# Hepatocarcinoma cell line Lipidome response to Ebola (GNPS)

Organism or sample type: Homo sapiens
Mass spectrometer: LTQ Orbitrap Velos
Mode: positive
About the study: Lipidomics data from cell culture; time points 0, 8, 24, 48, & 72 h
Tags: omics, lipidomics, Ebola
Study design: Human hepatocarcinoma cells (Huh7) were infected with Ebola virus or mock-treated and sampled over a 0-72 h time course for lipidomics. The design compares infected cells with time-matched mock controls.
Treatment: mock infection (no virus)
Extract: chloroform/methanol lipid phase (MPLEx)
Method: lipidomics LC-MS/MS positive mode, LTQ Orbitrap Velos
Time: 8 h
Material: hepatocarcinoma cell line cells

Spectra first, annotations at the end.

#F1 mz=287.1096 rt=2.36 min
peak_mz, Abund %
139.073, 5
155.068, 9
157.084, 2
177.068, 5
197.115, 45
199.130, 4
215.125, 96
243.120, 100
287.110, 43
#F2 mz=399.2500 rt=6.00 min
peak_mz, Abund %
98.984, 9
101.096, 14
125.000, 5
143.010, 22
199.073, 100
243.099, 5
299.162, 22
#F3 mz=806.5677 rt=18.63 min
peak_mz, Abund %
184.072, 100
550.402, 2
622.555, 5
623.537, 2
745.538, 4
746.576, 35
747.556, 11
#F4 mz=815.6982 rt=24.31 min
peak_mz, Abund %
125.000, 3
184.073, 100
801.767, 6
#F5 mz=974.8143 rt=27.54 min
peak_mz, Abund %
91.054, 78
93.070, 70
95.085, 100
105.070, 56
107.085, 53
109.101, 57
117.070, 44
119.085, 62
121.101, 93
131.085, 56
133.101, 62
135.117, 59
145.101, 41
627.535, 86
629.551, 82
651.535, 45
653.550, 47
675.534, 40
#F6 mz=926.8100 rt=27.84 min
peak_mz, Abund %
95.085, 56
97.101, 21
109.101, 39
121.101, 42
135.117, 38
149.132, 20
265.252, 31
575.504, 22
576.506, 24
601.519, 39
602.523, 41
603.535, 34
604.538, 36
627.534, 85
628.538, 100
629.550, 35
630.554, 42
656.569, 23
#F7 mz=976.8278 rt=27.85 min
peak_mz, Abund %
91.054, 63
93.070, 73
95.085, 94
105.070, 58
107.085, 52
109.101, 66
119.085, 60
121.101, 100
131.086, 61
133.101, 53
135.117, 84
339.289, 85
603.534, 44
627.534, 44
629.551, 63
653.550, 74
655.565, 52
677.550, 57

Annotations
F1 (287.1096): Ion C11H20NaO7+, likely [M+Na]+ of C11H20O7; structure open. Likely class: Carboxylic acids and derivatives.
Candidates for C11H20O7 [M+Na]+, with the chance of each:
- O=C(O)C(=O)OCCCOCCCOCCCO (in silico): 0.09
- CC(O)COC(C)COC(C)COC(=O)C(=O)O (in silico): 0.07
- not listed: 0.84
Fragment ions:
- 287.110 = C11H20NaO7+ precursor
- 243.120 = C10H20NaO5+ loss of CO2
- 215.125 = C9H20NaO4+ loss of C2O3
- 197.115 = C9H18NaO3+ loss of C2H2O4
- 155.068 = C6H12NaO3+
- 139.073 = C6H12NaO2+
F2 (399.2500): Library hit: Tri(butoxyethyl)phosphate; C18H39O7P; [M+H]+; CCCCOCCOP(=O)(OCCOCCCC)OCCOCCCC.
Fragment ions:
- 299.162 = C12H28O6P+ (*OP(=O)(OCCOCCCC)OCCOCCCC)
- 243.099 = C8H20O6P+
- 199.073 = C6H16O5P+
- 143.010 = C2H8O5P+
- 125.000 = C2H6O4P+
- 101.096 = C6H13O+ (*CCOCCCC)
- 98.984 = H4O4P+
F3 (806.5677): Level 3: PC 38:6 | C46H80NO8P | [M+H]+.
Fragment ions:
- 747.556 = C44H78NO6P+•
F4 (815.6982): SM 42:1;O2, C47H95N2O6P, [M+H]+; sphingomyelin by its class-specific fragments.
Fragment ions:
- 184.073 = C5H15NO4P+
F5 (974.8143): [M+NH4]+ of TG 60:9, C63H104O6 (rule-based lipid annotation).
Fragment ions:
- 675.534 = C45H71O4+
- 653.550 = C43H73O4+
- 651.535 = C43H71O4+
- 629.551 = C41H73O4+
- 627.535 = C41H71O4+
- 145.101 = C11H13+
- 135.117 = C10H15+
- 133.101 = C10H13+
- 131.085 = C10H11+
- 121.101 = C9H13+
- 119.085 = C9H11+
- 117.070 = C9H9+
- 109.101 = C8H13+
- 107.085 = C8H11+
- 105.070 = C8H9+
- 95.085 = C7H11+
- 93.070 = C7H9+
- 91.054 = C7H7+
F6 (926.8100): triacylglycerol; TG 56:5; C59H104O6; [M+NH4]+.
Fragment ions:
- 629.550 = C41H73O4+
- 627.534 = C41H71O4+
- 603.535 = C39H71O4+
- 601.519 = C39H69O4+
- 575.504 = C37H67O4+
- 265.252 = C18H33O+
- 149.132 = C11H17+
- 135.117 = C10H15+
- 121.101 = C9H13+
- 109.101 = C8H13+
- 97.101 = C7H13+
- 95.085 = C7H11+
F7 (976.8278): [M+NH4]+ of TG 60:8, C63H106O6 (rule-based lipid annotation).
Fragment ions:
- 677.550 = C45H73O4+
- 655.565 = C43H75O4+
- 653.550 = C43H73O4+
- 629.551 = C41H73O4+
- 627.534 = C41H71O4+
- 603.534 = C39H71O4+
- 339.289 = C21H39O3+
- 135.117 = C10H15+
- 133.101 = C10H13+
- 131.086 = C10H11+
- 121.101 = C9H13+
- 119.085 = C9H11+
- 109.101 = C8H13+
- 107.085 = C8H11+
- 105.070 = C8H9+
- 95.085 = C7H11+
- 93.070 = C7H9+
- 91.054 = C7H7+
